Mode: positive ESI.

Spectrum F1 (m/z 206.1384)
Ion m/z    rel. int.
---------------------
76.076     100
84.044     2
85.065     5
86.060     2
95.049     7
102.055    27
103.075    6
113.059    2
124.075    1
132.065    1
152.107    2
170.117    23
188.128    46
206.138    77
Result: Level 2: Dexpanthenol | C9H19NO4 | [M+H]+ | CC(C)(CO)C(O)C(=O)NCCCO. Compound class: Fatty Acyls. RT 0.7 min.
Peaks:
76.076 C3H10NO+
84.044 C4H6NO+
85.065 C5H9O+
86.060 C4H8NO+
95.049 C6H7O+
102.055 C4H8NO2+ (*C(=O)NCCCO)
103.075 C5H11O2+ (*C(O)C(C)(C)CO)
113.059 C6H9O2+
124.075 C7H10NO+
152.107 C9H14NO+
170.117 C9H16NO2+
188.128 C9H18NO3+
206.138 C9H20NO4+ (precursor)

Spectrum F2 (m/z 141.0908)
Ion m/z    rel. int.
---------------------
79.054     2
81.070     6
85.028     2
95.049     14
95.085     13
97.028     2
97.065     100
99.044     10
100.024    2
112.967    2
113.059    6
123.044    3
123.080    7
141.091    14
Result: Composition C8H13O2+; not identified further. Estimated probability 1.00. RT 0.7 min.
Peaks:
81.070 C6H9+
95.049 C6H7O+
95.085 C7H11+
97.065 C6H9O+
99.044 C5H7O2+
113.059 C6H9O2+
123.080 C8H11O+
141.091 C8H13O2+ (precursor)

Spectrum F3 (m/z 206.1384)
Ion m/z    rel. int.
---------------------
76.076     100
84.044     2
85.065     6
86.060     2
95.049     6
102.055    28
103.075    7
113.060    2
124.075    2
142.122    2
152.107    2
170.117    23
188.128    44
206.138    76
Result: C9H19NO4, seen as [M+H]+. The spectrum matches Dexpanthenol, CC(C)(CO)C(O)C(=O)NCCCO (MSI level 2). Belongs to Fatty Acyls. RT 0.6 min.
Peaks:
76.076 C3H10NO+
84.044 C4H6NO+
85.065 C5H9O+
86.060 C4H8NO+
95.049 C6H7O+
102.055 C4H8NO2+ (*C(=O)NCCCO)
103.075 C5H11O2+ (*C(O)C(C)(C)CO)
113.060 C6H9O2+
124.075 C7H10NO+
142.122 C8H16NO+
152.107 C9H14NO+
170.117 C9H16NO2+
188.128 C9H18NO3+
206.138 C9H20NO4+ (precursor)

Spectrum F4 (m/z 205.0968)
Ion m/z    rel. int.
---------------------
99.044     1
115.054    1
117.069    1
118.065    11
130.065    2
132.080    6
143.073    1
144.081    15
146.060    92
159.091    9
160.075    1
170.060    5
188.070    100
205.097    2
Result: [M+H]+, C11H12N2O2, O=C(O)C(N)Cc1c[nH]c2ccccc12, Tryptophan [level 2] Could also be O=C(O)CNCc1c[nH]c2ccccc12. (Indoles and derivatives). RT 0.8 min.
Peaks:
115.054 C9H7+
117.069 C9H9+
118.065 C8H8N+
130.065 C9H8N+
132.080 C9H10N+
144.081 C10H10N+
146.060 C9H8NO+
159.091 C10H11N2+
160.075 C10H10NO+
170.060 C11H8NO+
188.070 C11H10NO2+
205.097 C11H13N2O2+ (precursor)

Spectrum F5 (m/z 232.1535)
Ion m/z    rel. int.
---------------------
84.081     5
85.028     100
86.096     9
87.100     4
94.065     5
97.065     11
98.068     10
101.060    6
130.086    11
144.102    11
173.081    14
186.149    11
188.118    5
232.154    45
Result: [M+H]+ of CAR 4:0, C11H21NO4 (rule-based lipid annotation). Branching and the place of the chain on the backbone are not determined. RT 0.8 min.
Peaks:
84.081 C5H10N+
85.028 C4H5O2+
86.096 C5H12N+
94.065 C6H8N+
97.065 C6H9O+
101.060 C5H9O2+
130.086 C6H12NO2+
144.102 C7H14NO2+
173.081 C8H13O4+
186.149 C10H20NO2+
232.154 C11H22NO4+ (precursor)

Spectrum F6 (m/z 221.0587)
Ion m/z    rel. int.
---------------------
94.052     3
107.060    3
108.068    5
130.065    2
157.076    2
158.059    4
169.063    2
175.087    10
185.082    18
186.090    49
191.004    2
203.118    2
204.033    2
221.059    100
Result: Likely formula C10H9ClN4 ([M+H]+, ion C10H10ClN4+). Estimated probability 0.94. RT 0.6 min.
Peaks:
107.060 C6H7N2+
130.065 C9H8N+
185.082 C10H9N4+
186.090 C10H10N4+•
204.033 C10H7ClN3+
221.059 C10H10ClN4+ (precursor)
Candidates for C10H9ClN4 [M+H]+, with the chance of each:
4-N-(5-chloropyrimidin-2-yl)benzene-1,4-diamine, Nc1ccc(Nc2ncc(Cl)cn2)cc1 21%
Nc1ccc(Nc2nccc(Cl)n2)cc1 (in silico) 9%
4-N-(6-chloropyridazin-3-yl)benzene-1,4-diamine, Nc1ccc(Nc2ccc(Cl)nn2)cc1 4%
something else 66%

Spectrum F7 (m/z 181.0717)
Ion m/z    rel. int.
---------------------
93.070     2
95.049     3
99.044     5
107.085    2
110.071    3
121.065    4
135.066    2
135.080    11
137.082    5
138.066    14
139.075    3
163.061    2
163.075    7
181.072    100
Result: Likely formula C7H8N4O2 ([M+H]+, ion C7H9N4O2+). Estimated probability 0.96. RT 0.6 min.
Peaks:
99.044 C5H7O2+
110.071 C5H8N3+
135.066 C6H7N4+
137.082 C6H9N4+
138.066 C6H8N3O+
163.061 C7H7N4O+
181.072 C7H9N4O2+ (precursor)
Candidates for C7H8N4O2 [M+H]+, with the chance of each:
Theobromine, Cn1cnc2c1c(=O)[nH]c(=O)n2C 49%
7-methyl-6-methylidene-3,9-dihydropurine-2,8-dione, C=C1NC(=O)Nc2[nH]c(=O)n(C)c21 3%
something else 48%

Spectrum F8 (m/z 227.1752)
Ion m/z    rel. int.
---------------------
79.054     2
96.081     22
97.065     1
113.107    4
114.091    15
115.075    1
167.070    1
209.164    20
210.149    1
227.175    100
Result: Composition C12H23N2O2+; not identified further. Estimated probability 0.99. RT 0.8 min.
Peaks:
79.054 C6H7+
96.081 C6H10N+
97.065 C6H9O+
113.107 C6H13N2+
114.091 C6H12NO+
115.075 C6H11O2+
209.164 C12H21N2O+
227.175 C12H23N2O2+ (precursor)

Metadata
Organism listed for the study: Homo sapiens
Instrument: Q Exactive
Study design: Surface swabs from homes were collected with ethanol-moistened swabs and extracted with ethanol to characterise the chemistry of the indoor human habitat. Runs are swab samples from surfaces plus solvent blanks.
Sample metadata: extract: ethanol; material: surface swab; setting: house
Study: Homechem LCMS data
